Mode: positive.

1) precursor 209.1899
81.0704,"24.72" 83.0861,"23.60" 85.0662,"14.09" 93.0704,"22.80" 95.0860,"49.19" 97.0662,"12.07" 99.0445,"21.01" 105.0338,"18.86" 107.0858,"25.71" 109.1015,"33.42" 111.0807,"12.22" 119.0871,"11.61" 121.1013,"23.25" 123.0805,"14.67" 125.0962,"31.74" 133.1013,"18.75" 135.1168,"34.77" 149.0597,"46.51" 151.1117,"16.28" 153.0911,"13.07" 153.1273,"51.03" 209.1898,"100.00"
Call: Composition C14H25O+; not identified further. (p = 1.00). tR 4.7 min.
Annotated peaks: 81.0704: C6H9+ | 83.0861: C6H11+ | 93.0704: C7H9+ | 95.0860: C7H11+ | 107.0858: C8H11+ | 109.1015: C8H13+ | 111.0807: C7H11O+ loss of C7H14 | 121.1013: C9H13+ loss of C5H12O | 123.0805: C8H11O+ loss of C6H14 | 125.0962: C8H13O+ loss of C6H12 | 135.1168: C10H15+ loss of C4H10O | 151.1117: C10H15O+ loss of C4H10 | 153.1273: C10H17O+ loss of C4H8 | 209.1898: C14H25O+ (precursor)
Possible structures for C14H26O2 [M+H-H2O]+ (probability): 2,4,7,9-Tetramethyl-5-decyne-4,7-diol, CC(C)CC(C)(O)C#CC(C)(O)CC(C)C (0.30) | not listed (0.70)

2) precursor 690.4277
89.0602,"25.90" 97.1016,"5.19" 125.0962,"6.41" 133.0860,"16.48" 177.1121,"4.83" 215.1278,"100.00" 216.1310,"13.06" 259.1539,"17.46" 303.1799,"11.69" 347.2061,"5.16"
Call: Ion C31H64NO15+, likely [M+NH4]+ of C31H60O15; structure open. (p = 0.97). tR 3.5 min.
Annotated peaks: 89.0602: C4H9O2+ | 97.1016: C7H13+ | 125.0962: C8H13O+ | 133.0860: C6H13O3+ | 177.1121: C8H17O4+ | 215.1278: C11H19O4+ | 259.1539: C13H23O5+ | 303.1799: C15H27O6+ | 347.2061: C17H31O7+
Possible structures for C31H60O15 [M+NH4]+ (probability): O=C(O)CCCCCCCC(=O)OCCOCCOCCOCCOCCOCCOCCOCCOCCOCCOCCO (in silico) (0.20) | not listed (0.80)

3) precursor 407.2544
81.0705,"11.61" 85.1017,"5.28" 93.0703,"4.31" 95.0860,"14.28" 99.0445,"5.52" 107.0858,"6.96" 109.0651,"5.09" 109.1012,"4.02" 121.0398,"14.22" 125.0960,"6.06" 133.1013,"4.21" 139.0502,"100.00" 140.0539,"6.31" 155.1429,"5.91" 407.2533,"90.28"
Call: Level 4: C22H34N2O5 | [M+H]+. tR 4.4 min.
Annotated peaks: 81.0705: C6H9+ | 85.1017: C6H13+ | 93.0703: C7H9+ | 95.0860: C7H11+ | 99.0445: C5H7O2+ | 107.0858: C8H11+ | 109.0651: C7H9O+ | 109.1012: C8H13+ | 121.0398: C6H5N2O+ | 125.0960: C8H13O+ | 133.1013: C10H13+ | 139.0502: C6H7N2O2+ | 155.1429: C10H19O+ | 407.2533: C22H35N2O5+ (precursor)

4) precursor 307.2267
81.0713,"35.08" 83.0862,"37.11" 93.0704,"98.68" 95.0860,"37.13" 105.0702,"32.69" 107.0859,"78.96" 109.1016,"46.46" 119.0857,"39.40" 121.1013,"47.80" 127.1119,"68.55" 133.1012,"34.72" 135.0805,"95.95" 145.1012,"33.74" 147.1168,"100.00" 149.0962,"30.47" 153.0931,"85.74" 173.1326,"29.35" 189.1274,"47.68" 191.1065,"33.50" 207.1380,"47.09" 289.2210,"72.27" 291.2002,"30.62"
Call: Ion C19H31O3+, likely [M+H]+ of C19H30O3; structure open. (p = 0.80). tR 4.7 min.
Annotated peaks: 83.0862: C6H11+ | 93.0704: C7H9+ | 95.0860: C7H11+ | 105.0702: C8H9+ | 107.0859: C8H11+ | 109.1016: C8H13+ | 119.0857: C9H11+ | 121.1013: C9H13+ | 127.1119: C8H15O+ | 133.1012: C10H13+ | 135.0805: C9H11O+ | 145.1012: C11H13+ | 147.1168: C11H15+ | 149.0962: C10H13O+ | 173.1326: C13H17+ | 189.1274: C13H17O+ | 191.1065: C12H15O2+ | 207.1380: C13H19O2+

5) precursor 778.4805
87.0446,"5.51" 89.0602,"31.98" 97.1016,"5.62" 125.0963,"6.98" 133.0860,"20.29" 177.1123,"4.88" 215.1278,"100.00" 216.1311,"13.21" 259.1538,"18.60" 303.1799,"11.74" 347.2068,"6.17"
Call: Ion C35H72NO17+, likely [M+NH4]+ of C35H68O17; structure open. (p = 0.96). tR 3.6 min.
Annotated peaks: 87.0446: C4H7O2+ | 89.0602: C4H9O2+ | 97.1016: C7H13+ | 125.0963: C8H13O+ | 133.0860: C6H13O3+ | 177.1123: C8H17O4+ | 215.1278: C11H19O4+ | 259.1538: C13H23O5+ | 303.1799: C15H27O6+ | 347.2068: C17H31O7+
Possible structures for C35H68O17 [M+NH4]+ (probability): O=C(O)CCCCCCCC(=O)OCCOCCOCCOCCOCCOCCOCCOCCOCCOCCOCCOCCOCCO (in silico) (0.22) | not listed (0.78)

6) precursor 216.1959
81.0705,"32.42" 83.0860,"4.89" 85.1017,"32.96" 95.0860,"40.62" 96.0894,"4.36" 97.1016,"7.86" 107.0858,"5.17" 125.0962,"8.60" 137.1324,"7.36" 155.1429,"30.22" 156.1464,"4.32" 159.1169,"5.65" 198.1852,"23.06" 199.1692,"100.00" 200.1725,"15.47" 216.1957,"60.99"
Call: Ion C12H26NO2+, likely [M+H]+ of C12H25NO2; structure open. Likely class: Organonitrogen compounds. (p = 0.99). tR 4.2 min.
Annotated peaks: 81.0705: C6H9+ | 83.0860: C6H11+ | 85.1017: C6H13+ | 95.0860: C7H11+ | 97.1016: C7H13+ | 107.0858: C8H11+ | 137.1324: C10H17+ loss of C2H9NO2 | 155.1429: C10H19O+ loss of C2H7NO | 198.1852: C12H24NO+ loss of H2O | 199.1692: C12H23O2+ loss of NH3 | 216.1957: C12H26NO2+ (precursor)
Possible structures for C12H25NO2 [M+H]+ (probability): NAE 10:0, CCCCCCCCCC(=O)NCCO (0.46) | 2-aminoethyl decanoate, CCCCCCCCCC(=O)OCCN (0.06) | not listed (0.48)

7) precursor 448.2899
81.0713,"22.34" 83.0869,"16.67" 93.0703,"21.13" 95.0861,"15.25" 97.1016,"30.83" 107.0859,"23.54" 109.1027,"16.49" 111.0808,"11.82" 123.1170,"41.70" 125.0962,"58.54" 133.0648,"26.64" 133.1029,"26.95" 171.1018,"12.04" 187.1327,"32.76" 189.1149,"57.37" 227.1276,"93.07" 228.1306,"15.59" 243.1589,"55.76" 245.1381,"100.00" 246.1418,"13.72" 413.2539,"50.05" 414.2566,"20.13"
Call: Composition C22H42NO8+; not identified further. (p = 0.99). tR 4.4 min.
Annotated peaks: 93.0703: C7H9+ | 95.0861: C7H11+ | 97.1016: C7H13+ | 107.0859: C8H11+ | 111.0808: C7H11O+ | 123.1170: C9H15+ | 125.0962: C8H13O+ | 133.0648: C9H9O+ | 171.1018: C9H15O3+ | 187.1327: C10H19O3+ | 189.1149: C12H15NO+• | 227.1276: C12H19O4+ | 243.1589: C13H23O4+ | 245.1381: C12H21O5+ | 413.2539: C22H37O7+ loss of H2O + NH3

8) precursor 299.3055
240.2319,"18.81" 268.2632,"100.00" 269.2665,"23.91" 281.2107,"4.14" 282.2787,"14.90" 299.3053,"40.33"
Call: Ion C18H39N2O+, likely [M+H]+ of C18H38N2O; structure open. (p = 0.97). tR 5.0 min.
Annotated peaks: 240.2319: C15H30NO+ loss of C3H9N | 268.2632: C17H34NO+ loss of CH5N | 282.2787: C18H36NO+ loss of NH3 | 299.3053: C18H39N2O+ (precursor)
Possible structures for C18H38N2O [M+H]+ (probability): N-[3-(methylamino)propyl]tetradecanamide, CCCCCCCCCCCCCC(=O)NCCCNC (0.50) | not listed (0.50)

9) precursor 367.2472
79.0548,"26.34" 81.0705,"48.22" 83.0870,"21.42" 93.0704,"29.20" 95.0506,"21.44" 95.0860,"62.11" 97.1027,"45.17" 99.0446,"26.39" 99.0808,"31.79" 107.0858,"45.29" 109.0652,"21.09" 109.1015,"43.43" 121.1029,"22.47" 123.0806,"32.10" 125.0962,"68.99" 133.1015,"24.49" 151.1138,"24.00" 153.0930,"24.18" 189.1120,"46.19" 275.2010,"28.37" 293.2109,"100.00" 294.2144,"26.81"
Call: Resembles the [M+H-H2O]+ spectrum of FA 18:2;O3 (m/z 311.2217); the precursor differs by +C3H4O. 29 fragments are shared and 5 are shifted. That gives C21H35O5+. The scaffold is a hypothesis. tR 4.9 min.
Annotated peaks: 79.0548: C6H7+ | 81.0705: C6H9+ | 93.0704: C7H9+ | 95.0860: C7H11+ | 107.0858: C8H11+ | 109.0652: C7H9O+ | 109.1015: C8H13+ | 123.0806: C8H11O+ | 125.0962: C8H13O+ | 133.1015: C10H13+ | 275.2010: C18H27O2+ loss of C3H8O3 | 293.2109: C18H29O3+ loss of C3H6O2

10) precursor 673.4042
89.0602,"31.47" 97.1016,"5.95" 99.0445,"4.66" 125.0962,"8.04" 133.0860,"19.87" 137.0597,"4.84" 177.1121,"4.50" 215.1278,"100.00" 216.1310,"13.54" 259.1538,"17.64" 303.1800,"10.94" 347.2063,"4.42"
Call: Composition C31H61O15+; not identified further. (p = 0.97). tR 3.6 min.
Annotated peaks: 89.0602: C4H9O2+ | 97.1016: C7H13+ | 99.0445: C5H7O2+ | 125.0962: C8H13O+ | 133.0860: C6H13O3+ | 137.0597: C8H9O2+ | 177.1121: C8H17O4+ | 215.1278: C11H19O4+ | 259.1538: C13H23O5+ | 303.1800: C15H27O6+ | 347.2063: C17H31O7+

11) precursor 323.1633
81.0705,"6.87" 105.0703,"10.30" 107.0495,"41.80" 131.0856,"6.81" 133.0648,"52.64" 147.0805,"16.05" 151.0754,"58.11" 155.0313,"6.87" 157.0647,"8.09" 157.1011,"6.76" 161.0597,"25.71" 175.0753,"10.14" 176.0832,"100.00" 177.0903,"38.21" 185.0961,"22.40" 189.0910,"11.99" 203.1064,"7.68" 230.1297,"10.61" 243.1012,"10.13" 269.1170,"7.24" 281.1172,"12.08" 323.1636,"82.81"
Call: The ion is best explained as C21H23O3+. tR 5.0 min.
Annotated peaks: 81.0705: C6H9+ | 105.0703: C8H9+ | 107.0495: C7H7O+ | 131.0856: C10H11+ | 133.0648: C9H9O+ | 147.0805: C10H11O+ | 151.0754: C9H11O2+ | 157.0647: C11H9O+ | 157.1011: C12H13+ | 161.0597: C10H9O2+ | 175.0753: C11H11O2+ | 176.0832: C11H12O2+• | 177.0903: C11H13O2+ | 185.0961: C13H13O+ | 189.0910: C12H13O2+ | 203.1064: C13H15O2+ | 230.1297: C15H18O2+• | 243.1012: C15H15O3+ loss of C6H8 | 269.1170: C17H17O3+ loss of C4H6 | 281.1172: C18H17O3+ loss of C3H6 | 323.1636: C21H23O3+ (precursor)

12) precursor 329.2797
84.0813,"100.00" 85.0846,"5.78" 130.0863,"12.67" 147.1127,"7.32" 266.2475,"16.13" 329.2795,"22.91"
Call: Neutral formula C18H36N2O3 ([M+H]+); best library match Lauroyl Lysine, SMILES CCCCCCCCCCCC(=O)NCCCCC(N)C(=O)O. Could also be Lys-C12:0. (Carboxylic acids and derivatives). tR 4.3 min.
Annotated peaks: 84.0813: C5H10N+ | 130.0863: C6H12NO2+ | 147.1127: C6H15N2O2+ | 266.2475: C17H32NO+ loss of CH5NO2 | 329.2795: C18H37N2O3+ (precursor)

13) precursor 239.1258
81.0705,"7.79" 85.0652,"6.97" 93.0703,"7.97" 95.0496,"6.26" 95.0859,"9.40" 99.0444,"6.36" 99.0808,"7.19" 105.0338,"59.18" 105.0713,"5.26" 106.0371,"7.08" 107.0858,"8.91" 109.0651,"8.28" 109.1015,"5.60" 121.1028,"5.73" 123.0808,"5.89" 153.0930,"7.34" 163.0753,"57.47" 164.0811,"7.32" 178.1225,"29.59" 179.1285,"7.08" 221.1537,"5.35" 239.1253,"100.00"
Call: Ion C11H20NaO4+, likely [M+Na]+ of C11H20O4; structure open. Another ion of the same compound would help confirm this. (p = 0.90). tR 4.0 min.
Annotated peaks: 81.0705: C6H9+ | 85.0652: C5H9O+ | 93.0703: C7H9+ | 95.0496: C6H7O+ | 95.0859: C7H11+ | 99.0444: C5H7O2+ | 99.0808: C6H11O+ | 105.0338: C7H5O+ | 107.0858: C8H11+ | 109.0651: C7H9O+ | 109.1015: C8H13+ | 123.0808: C8H11O+ | 239.1253: C11H20NaO4+ (precursor)

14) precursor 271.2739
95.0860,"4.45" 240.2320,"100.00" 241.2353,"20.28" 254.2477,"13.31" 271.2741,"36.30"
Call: Ion C16H35N2O+, likely [M+H]+ of C16H34N2O; structure open. (p = 0.99). tR 4.4 min.
Annotated peaks: 95.0860: C7H11+ | 240.2320: C15H30NO+ loss of CH5N | 254.2477: C16H32NO+ loss of NH3 | 271.2741: C16H35N2O+ (precursor)
Possible structures for C16H34N2O [M+H]+ (probability): N-[3-(methylamino)propyl]dodecanamide, CCCCCCCCCCCC(=O)NCCCNC (0.25) | not listed (0.75)

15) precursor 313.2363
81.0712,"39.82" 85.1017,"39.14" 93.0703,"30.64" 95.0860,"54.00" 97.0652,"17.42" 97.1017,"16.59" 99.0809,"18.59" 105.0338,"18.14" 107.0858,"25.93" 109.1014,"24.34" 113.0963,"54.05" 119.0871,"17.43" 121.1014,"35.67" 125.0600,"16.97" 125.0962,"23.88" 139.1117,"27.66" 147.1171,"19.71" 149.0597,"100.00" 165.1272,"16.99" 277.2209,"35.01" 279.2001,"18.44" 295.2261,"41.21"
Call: Composition C18H33O4+; not identified further. (p = 1.00). tR 4.5 min.
Annotated peaks: 85.1017: C6H13+ | 93.0703: C7H9+ | 95.0860: C7H11+ | 97.0652: C6H9O+ | 97.1017: C7H13+ | 99.0809: C6H11O+ | 105.0338: C7H5O+ | 107.0858: C8H11+ | 109.1014: C8H13+ | 113.0963: C7H13O+ | 121.1014: C9H13+ | 125.0600: C7H9O2+ | 125.0962: C8H13O+ | 139.1117: C9H15O+ | 147.1171: C11H15+ | 149.0597: C9H9O2+ | 165.1272: C11H17O+ | 295.2261: C18H31O3+ loss of H2O

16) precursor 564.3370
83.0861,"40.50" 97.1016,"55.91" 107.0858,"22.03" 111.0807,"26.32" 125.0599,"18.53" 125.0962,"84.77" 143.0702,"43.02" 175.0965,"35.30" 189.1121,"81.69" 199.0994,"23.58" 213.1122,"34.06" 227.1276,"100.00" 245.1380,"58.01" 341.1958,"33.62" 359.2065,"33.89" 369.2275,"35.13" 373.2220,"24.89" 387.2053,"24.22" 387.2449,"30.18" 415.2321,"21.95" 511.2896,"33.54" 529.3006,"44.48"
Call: Composition C27H50NO11+; not identified further. (p = 1.00). tR 4.5 min.
Annotated peaks: 83.0861: C6H11+ | 97.1016: C7H13+ | 107.0858: C8H11+ | 111.0807: C7H11O+ | 125.0599: C7H9O2+ | 125.0962: C8H13O+ | 143.0702: C7H11O3+ | 175.0965: C8H15O4+ | 189.1121: C9H17O4+ | 199.0994: C13H13NO+• | 213.1122: C11H17O4+ | 227.1276: C12H19O4+ | 245.1380: C12H21O5+ | 341.1958: C18H29O6+ | 359.2065: C18H31O7+ | 369.2275: C20H33O6+ | 373.2220: C19H33O7+ | 415.2321: C21H35O8+ | 511.2896: C27H43O9+ loss of 2 H2O + NH3 | 529.3006: C27H45O10+ loss of H2O + NH3

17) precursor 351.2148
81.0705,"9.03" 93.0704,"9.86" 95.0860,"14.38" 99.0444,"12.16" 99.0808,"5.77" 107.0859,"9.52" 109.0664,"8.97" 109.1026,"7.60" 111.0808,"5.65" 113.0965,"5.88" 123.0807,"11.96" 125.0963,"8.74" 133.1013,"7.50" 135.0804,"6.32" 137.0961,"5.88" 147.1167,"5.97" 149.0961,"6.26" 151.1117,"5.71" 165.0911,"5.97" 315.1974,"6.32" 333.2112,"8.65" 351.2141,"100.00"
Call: Composition C18H32NaO5+; not identified further. Another ion of the same compound would help confirm this. (p = 0.96). tR 4.0 min.
Annotated peaks: 81.0705: C6H9+ | 93.0704: C7H9+ | 95.0860: C7H11+ | 99.0444: C5H7O2+ | 99.0808: C6H11O+ | 107.0859: C8H11+ | 111.0808: C7H11O+ | 113.0965: C7H13O+ | 123.0807: C8H11O+ | 125.0963: C8H13O+ | 133.1013: C10H13+ | 135.0804: C9H11O+ | 137.0961: C9H13O+ | 147.1167: C11H15+ | 149.0961: C10H13O+ | 151.1117: C10H15O+ | 165.0911: C10H13O2+ | 351.2141: C18H32NaO5+ (precursor)

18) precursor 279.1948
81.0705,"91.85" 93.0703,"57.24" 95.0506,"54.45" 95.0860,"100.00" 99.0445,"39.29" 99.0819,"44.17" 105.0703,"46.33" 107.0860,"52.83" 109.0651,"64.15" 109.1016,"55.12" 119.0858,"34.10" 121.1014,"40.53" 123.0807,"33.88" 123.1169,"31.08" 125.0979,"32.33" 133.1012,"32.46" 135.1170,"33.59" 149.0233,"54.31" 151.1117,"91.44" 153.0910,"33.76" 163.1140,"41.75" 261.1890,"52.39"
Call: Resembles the [M+H-H2O]+ spectrum of FA 18:3;O2 (m/z 293.2111); the precursor differs by -CH2. 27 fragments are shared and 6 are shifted. Ion formula C17H27O3+. The scaffold is a hypothesis. tR 4.5 min.
Annotated peaks: 81.0705: C6H9+ | 93.0703: C7H9+ | 95.0860: C7H11+ | 105.0703: C8H9+ | 107.0860: C8H11+ | 109.0651: C7H9O+ | 109.1016: C8H13+ | 119.0858: C9H11+ | 121.1014: C9H13+ | 123.0807: C8H11O+ | 123.1169: C9H15+ | 133.1012: C10H13+ | 135.1170: C10H15+ | 151.1117: C10H15O+

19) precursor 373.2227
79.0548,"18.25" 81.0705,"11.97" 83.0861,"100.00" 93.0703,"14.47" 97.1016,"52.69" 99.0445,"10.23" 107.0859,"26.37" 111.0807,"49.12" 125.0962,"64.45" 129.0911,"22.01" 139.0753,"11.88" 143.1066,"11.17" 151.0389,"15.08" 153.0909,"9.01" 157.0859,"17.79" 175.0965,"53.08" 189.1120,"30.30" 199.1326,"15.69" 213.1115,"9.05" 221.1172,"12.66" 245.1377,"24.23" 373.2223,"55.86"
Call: Ion formula probably C19H33O7+. (p = 0.88). tR 3.6 min.
Annotated peaks: 79.0548: C6H7+ | 81.0705: C6H9+ | 83.0861: C6H11+ | 93.0703: C7H9+ | 97.1016: C7H13+ | 99.0445: C5H7O2+ | 107.0859: C8H11+ | 111.0807: C7H11O+ | 125.0962: C8H13O+ | 129.0911: C7H13O2+ | 139.0753: C8H11O2+ | 143.1066: C8H15O2+ | 151.0389: C8H7O3+ | 153.0909: C9H13O2+ | 157.0859: C8H13O3+ | 175.0965: C8H15O4+ | 189.1120: C9H17O4+ | 199.1326: C11H19O3+ | 213.1115: C11H17O4+ | 245.1377: C12H21O5+ | 373.2223: C19H33O7+ (precursor)

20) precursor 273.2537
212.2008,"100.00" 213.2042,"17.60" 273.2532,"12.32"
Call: Composition C15H33N2O2+; not identified further. (p = 0.99). tR 3.8 min.
Annotated peaks: 212.2008: C13H26NO+ loss of C2H7NO | 273.2532: C15H33N2O2+ (precursor)

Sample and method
Organism: Homo sapiens
Acquired on: Q Exactive
Preparation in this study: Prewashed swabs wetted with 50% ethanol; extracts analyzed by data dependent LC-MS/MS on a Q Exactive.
Sample: extract: 50% ethanol swab; material: skin and surface swab
Data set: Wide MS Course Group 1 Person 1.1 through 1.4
